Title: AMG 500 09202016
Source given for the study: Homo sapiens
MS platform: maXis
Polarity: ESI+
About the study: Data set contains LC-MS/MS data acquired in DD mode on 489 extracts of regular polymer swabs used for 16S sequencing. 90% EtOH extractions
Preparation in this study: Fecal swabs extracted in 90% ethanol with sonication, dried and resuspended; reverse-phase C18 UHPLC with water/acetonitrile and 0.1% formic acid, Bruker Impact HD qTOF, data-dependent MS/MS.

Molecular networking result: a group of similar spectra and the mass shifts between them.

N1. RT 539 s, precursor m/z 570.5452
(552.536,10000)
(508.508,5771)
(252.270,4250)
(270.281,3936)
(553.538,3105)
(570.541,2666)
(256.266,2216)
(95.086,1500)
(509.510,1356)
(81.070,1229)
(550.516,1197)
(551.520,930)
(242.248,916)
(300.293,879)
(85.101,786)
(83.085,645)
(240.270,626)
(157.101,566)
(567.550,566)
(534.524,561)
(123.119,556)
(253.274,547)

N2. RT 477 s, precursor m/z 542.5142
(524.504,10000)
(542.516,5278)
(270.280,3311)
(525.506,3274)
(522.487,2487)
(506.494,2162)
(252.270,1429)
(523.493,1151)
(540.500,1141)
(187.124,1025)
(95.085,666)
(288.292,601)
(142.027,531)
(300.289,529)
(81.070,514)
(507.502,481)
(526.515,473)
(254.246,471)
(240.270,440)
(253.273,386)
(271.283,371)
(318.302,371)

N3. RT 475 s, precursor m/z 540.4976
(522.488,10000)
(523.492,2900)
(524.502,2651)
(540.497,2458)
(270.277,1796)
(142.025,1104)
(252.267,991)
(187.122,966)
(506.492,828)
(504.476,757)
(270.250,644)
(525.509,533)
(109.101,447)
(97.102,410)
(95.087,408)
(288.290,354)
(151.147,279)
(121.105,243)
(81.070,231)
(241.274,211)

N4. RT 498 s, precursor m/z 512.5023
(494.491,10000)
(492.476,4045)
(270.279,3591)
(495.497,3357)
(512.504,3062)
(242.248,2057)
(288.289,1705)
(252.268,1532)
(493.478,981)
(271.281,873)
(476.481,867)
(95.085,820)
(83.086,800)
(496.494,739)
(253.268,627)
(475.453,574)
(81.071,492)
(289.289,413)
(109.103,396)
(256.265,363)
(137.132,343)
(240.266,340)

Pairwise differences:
N2 = N4 +CH2O (30.012)
N1 = N4 +C3H6O (58.043)
N2 = N3 +H2 (2.017)

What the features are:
N4: C32H66NO3+; most likely C32H65NO3 as [M+H]+. No structure assigned.
N2: C33H68NO4+; most likely C33H67NO4 as [M+H]+. No structure assigned. Likely class: Sphingolipids.
N1: C35H72NO4+; most likely C35H71NO4 as [M+H]+. No structure assigned. Likely class: Sphingolipids.
N3: Composition C33H66NO4+; not identified further.
